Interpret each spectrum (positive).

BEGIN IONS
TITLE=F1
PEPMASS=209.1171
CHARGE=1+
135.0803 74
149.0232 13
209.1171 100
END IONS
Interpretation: The ion is C12H17O3+. It comes off at 355 s. CE 23.
Annotated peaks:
- 209.1171 C12H17O3+ precursor
- 135.0803 C9H11O+ loss of C3H6O2

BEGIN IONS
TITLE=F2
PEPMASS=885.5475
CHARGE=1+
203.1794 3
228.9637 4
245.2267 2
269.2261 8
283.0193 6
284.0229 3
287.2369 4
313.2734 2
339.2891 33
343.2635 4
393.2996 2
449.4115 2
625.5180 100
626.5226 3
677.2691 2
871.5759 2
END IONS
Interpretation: Ion C47H82O13P+, likely [M+H]+ of C47H81O13P; structure open. Likely class: Glycerophospholipids. It comes off at 385 s. CE 23.
Annotated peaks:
- 343.2635 C23H35O2+
- 339.2891 C21H39O3+
- 269.2261 C20H29+

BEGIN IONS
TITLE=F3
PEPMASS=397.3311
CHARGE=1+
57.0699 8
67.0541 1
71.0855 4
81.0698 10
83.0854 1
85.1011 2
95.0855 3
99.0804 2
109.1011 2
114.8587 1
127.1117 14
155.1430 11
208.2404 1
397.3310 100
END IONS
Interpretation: The ion is C24H45O4+. It comes off at 353 s. CE 23.
Annotated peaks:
- 397.3310 C24H45O4+ precursor
- 155.1430 C10H19O+
- 127.1117 C8H15O+
- 109.1011 C8H13+
- 99.0804 C6H11O+
- 95.0855 C7H11+
- 85.1011 C6H13+
- 83.0854 C6H11+
- 81.0698 C6H9+
- 71.0855 C5H11+
- 67.0541 C5H7+
- 57.0699 C4H9+

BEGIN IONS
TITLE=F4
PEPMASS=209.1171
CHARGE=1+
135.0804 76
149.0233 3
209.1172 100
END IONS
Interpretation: The ion is C12H17O3+. It comes off at 366 s. CE 23.
Annotated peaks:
- 209.1172 C12H17O3+ precursor
- 135.0804 C9H11O+ loss of C3H6O2

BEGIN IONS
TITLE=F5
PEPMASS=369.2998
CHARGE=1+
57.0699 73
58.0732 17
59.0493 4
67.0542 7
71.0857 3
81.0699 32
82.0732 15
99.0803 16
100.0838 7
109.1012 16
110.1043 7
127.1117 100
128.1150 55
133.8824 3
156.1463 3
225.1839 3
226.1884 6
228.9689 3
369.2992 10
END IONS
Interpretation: The ion is C22H41O4+. It comes off at 364 s. CE 23.
Annotated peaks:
- 369.2992 C22H41O4+ precursor
- 127.1117 C8H15O+
- 109.1012 C8H13+
- 99.0803 C6H11O+
- 81.0699 C6H9+
- 67.0542 C5H7+
- 59.0493 C3H7O+
- 57.0699 C4H9+

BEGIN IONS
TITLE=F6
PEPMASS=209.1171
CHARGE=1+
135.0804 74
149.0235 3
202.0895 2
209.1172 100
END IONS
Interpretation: The ion is C12H17O3+. It comes off at 377 s. CE 23.
Structure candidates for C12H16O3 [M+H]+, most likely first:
- ethyl 2-(4-methoxyphenyl)propanoate, CCOC(=O)C(C)c1ccc(OC)cc1, p=15%
- something else, p=85%
Annotated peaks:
- 209.1172 C12H17O3+ precursor
- 135.0804 C9H11O+ loss of C3H6O2

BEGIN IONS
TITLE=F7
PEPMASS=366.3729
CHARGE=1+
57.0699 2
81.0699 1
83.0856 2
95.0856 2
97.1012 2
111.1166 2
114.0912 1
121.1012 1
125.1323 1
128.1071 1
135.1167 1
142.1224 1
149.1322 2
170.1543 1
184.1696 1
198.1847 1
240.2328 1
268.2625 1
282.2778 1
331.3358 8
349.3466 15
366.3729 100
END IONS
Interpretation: The ion is C24H48NO+. It comes off at 389 s. CE 23.
Annotated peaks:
- 366.3729 C24H48NO+ precursor
- 349.3466 C24H45O+ loss of NH3
- 331.3358 C24H43+ loss of H2O + NH3
- 268.2625 C17H34NO+ loss of C7H14
- 240.2328 C15H30NO+ loss of C9H18
- 198.1847 C12H24NO+ loss of C12H24
- 184.1696 C11H22NO+ loss of C13H26
- 170.1543 C10H20NO+ loss of C14H28
- 149.1322 C11H17+
- 142.1224 C8H16NO+
- 135.1167 C10H15+
- 128.1071 C7H14NO+
- 125.1323 C9H17+
- 121.1012 C9H13+
- 114.0912 C6H12NO+
- 111.1166 C8H15+
- 97.1012 C7H13+
- 95.0856 C7H11+
- 83.0856 C6H11+
- 81.0699 C6H9+
- 57.0699 C4H9+

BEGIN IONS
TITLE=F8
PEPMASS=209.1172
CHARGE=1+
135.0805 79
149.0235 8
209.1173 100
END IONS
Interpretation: The ion is C12H17O3+. It comes off at 344 s. CE 23.
Annotated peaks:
- 209.1173 C12H17O3+ precursor
- 135.0805 C9H11O+ loss of C3H6O2

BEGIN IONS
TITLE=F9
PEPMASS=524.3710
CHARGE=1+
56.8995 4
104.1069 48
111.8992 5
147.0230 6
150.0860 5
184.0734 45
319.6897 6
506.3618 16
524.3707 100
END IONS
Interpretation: [M+H]+ of LPC 18:0, C26H54NO7P (rule-based lipid annotation). It comes off at 331 s. CE 23.
Annotated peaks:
- 524.3707 C26H55NO7P+ precursor
- 506.3618 C26H53NO6P+ loss of H2O
- 184.0734 C5H15NO4P+
- 104.1069 C5H14NO+

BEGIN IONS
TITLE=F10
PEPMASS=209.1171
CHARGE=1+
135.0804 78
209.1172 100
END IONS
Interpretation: The ion is C12H17O3+. It comes off at 323 s. CE 23.
Annotated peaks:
- 209.1172 C12H17O3+ precursor
- 135.0804 C9H11O+ loss of C3H6O2

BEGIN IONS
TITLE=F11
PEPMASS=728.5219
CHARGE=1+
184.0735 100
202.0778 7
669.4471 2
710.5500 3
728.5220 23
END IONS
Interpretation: [M+H]+ of PC 32:3, C40H74NO8P. It comes off at 389 s. CE 23.
Annotated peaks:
- 728.5220 C40H75NO8P+ precursor
- 184.0735 C5H15NO4P+

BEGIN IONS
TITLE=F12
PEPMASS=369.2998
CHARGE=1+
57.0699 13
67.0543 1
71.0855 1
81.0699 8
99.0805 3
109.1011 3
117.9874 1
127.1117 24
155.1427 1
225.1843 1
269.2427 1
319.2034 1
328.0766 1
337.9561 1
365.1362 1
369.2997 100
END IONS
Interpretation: The ion is C22H41O4+. It comes off at 353 s. CE 23.
Annotated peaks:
- 369.2997 C22H41O4+ precursor
- 225.1843 C14H25O2+ loss of C8H16O2
- 155.1427 C10H19O+
- 127.1117 C8H15O+
- 109.1011 C8H13+
- 99.0805 C6H11O+
- 81.0699 C6H9+
- 71.0855 C5H11+
- 67.0543 C5H7+
- 57.0699 C4H9+

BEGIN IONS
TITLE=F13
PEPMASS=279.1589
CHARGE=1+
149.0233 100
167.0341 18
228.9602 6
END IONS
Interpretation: The ion is C16H23O4+. It comes off at 362 s. CE 23.
Structure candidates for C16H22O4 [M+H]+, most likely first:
- Diisobutyl phthalate, CC(C)COC(=O)c1ccccc1C(=O)OCC(C)C, p=30%
- MEHP, CCCCC(CC)COC(=O)c1ccccc1C(=O)O, p=6%
- Dibutyl phthalate, CCCCOC(=O)c1ccccc1C(=O)OCCCC, p=6%
- Octyl hydrogen phthalate, CCCCCCCCOC(=O)c1ccccc1C(=O)O, p=6%
- 2-Methyl butyl propyl phthalate, CCCOC(=O)c1ccccc1C(=O)OCC(C)CC, p=3%
- something else, p=49%
Annotated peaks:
- 167.0341 C8H7O4+ loss of C8H16
- 149.0233 C8H5O3+ loss of C8H18O

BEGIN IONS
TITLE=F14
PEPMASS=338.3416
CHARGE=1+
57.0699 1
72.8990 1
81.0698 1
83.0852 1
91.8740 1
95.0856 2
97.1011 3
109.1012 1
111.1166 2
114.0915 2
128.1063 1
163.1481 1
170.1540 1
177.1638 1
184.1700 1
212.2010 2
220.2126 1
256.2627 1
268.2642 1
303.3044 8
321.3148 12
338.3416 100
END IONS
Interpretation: Ion C22H44NO+, likely [M+H]+ of C22H43NO; structure open. It comes off at 383 s. CE 23.
Annotated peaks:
- 338.3416 C22H44NO+ precursor
- 321.3148 C22H41O+ loss of NH3
- 303.3044 C22H39+ loss of H2O + NH3
- 268.2642 C17H34NO+ loss of C5H10
- 256.2627 C16H34NO+ loss of C6H10
- 212.2010 C13H26NO+ loss of C9H18
- 184.1700 C11H22NO+ loss of C11H22
- 177.1638 C13H21+ loss of C9H23NO
- 170.1540 C10H20NO+ loss of C12H24
- 163.1481 C12H19+ loss of C10H25NO
- 128.1063 C7H14NO+
- 114.0915 C6H12NO+
- 111.1166 C8H15+
- 109.1012 C8H13+
- 97.1011 C7H13+
- 95.0856 C7H11+
- 83.0852 C6H11+
- 81.0698 C6H9+
- 57.0699 C4H9+

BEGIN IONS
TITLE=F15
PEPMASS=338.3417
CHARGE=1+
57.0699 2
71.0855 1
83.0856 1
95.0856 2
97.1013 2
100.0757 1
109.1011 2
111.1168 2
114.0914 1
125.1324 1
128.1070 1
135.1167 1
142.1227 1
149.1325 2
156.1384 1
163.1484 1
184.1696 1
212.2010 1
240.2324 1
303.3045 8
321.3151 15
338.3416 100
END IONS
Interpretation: The ion is C22H44NO+. Likely class: Fatty Acyls. It comes off at 372 s. CE 23.
Annotated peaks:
- 338.3416 C22H44NO+ precursor
- 321.3151 C22H41O+ loss of NH3
- 303.3045 C22H39+ loss of H2O + NH3
- 240.2324 C15H30NO+ loss of C7H14
- 212.2010 C13H26NO+ loss of C9H18
- 184.1696 C11H22NO+ loss of C11H22
- 163.1484 C12H19+ loss of C10H25NO
- 156.1384 C9H18NO+ loss of C13H26
- 149.1325 C11H17+ loss of C11H27NO
- 142.1227 C8H16NO+ loss of C14H28
- 135.1167 C10H15+
- 128.1070 C7H14NO+
- 125.1324 C9H17+
- 114.0914 C6H12NO+
- 111.1168 C8H15+
- 109.1011 C8H13+
- 100.0757 C5H10NO+
- 97.1013 C7H13+
- 95.0856 C7H11+
- 83.0856 C6H11+
- 71.0855 C5H11+
- 57.0699 C4H9+

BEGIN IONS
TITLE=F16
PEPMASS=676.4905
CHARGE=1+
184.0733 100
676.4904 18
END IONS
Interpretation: Ion C36H71NO8P+, likely [M+H]+ of C36H70NO8P; structure open. It comes off at 370 s. CE 23.
Annotated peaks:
- 676.4904 C36H71NO8P+ precursor
- 184.0733 C5H15NO4P+

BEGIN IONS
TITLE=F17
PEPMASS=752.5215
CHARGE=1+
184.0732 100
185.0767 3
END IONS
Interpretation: Lipid: PC 34:5 (C42H74NO8P, [M+H]+). It comes off at 390 s. CE 23.
Annotated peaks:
- 184.0732 C5H15NO4P+

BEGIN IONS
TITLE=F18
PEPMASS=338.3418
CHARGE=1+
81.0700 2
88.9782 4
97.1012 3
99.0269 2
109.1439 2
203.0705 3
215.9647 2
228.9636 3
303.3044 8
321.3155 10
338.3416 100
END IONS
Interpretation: The ion is C22H44NO+. It comes off at 319 s. CE 23.
Annotated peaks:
- 338.3416 C22H44NO+ precursor
- 321.3155 C22H41O+ loss of NH3
- 303.3044 C22H39+ loss of H2O + NH3
- 97.1012 C7H13+
- 81.0700 C6H9+

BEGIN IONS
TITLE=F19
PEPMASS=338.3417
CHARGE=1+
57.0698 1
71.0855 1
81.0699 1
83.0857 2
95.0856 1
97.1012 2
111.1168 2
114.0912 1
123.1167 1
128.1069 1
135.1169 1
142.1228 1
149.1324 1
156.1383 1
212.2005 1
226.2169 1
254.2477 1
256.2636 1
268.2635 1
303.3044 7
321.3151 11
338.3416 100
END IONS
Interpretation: Ion C22H44NO+, likely [M+H]+ of C22H43NO; structure open. It comes off at 351 s. CE 23.
Annotated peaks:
- 338.3416 C22H44NO+ precursor
- 321.3151 C22H41O+ loss of NH3
- 303.3044 C22H39+ loss of H2O + NH3
- 268.2635 C17H34NO+ loss of C5H10
- 256.2636 C16H34NO+ loss of C6H10
- 254.2477 C16H32NO+ loss of C6H12
- 226.2169 C14H28NO+ loss of C8H16
- 212.2005 C13H26NO+ loss of C9H18
- 156.1383 C9H18NO+ loss of C13H26
- 149.1324 C11H17+ loss of C11H27NO
- 142.1228 C8H16NO+ loss of C14H28
- 135.1169 C10H15+
- 128.1069 C7H14NO+
- 123.1167 C9H15+
- 114.0912 C6H12NO+
- 111.1168 C8H15+
- 97.1012 C7H13+
- 95.0856 C7H11+
- 83.0857 C6H11+
- 81.0699 C6H9+
- 71.0855 C5H11+
- 57.0698 C4H9+

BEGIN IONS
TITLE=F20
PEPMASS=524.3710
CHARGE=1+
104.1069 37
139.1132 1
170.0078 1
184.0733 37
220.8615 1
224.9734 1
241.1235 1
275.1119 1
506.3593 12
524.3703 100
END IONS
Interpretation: LPC 18:0, C26H54NO7P, [M+H]+; lysophosphatidylcholine by its class-specific fragments. It comes off at 320 s. CE 23.
Annotated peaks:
- 524.3703 C26H55NO7P+ precursor
- 506.3593 C26H53NO6P+ loss of H2O
- 184.0733 C5H15NO4P+
- 104.1069 C5H14NO+

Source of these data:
Source: Homo sapiens
Mass spectrometer: Thermo Orbitrap Exploris 240
Study design: Human fibroblasts were infected with HCMV or mock-infected and fed a deuterium-labeled LPC(17:0) tracer or ethanol vehicle. Lipids were extracted at 24, 48 and 72 hours post infection to measure PC synthesis via the Lands cycle.
Sample: material: cultured fibroblast cells; treatment: HCMV infection (TB40/E-GFP); time: 72 hours post infection; strain: HFF-hTERT fibroblasts; chromatography: Reversed phase; Phenomenex Kinetex C18 (100 x 2.1mm,2.6um)
Title: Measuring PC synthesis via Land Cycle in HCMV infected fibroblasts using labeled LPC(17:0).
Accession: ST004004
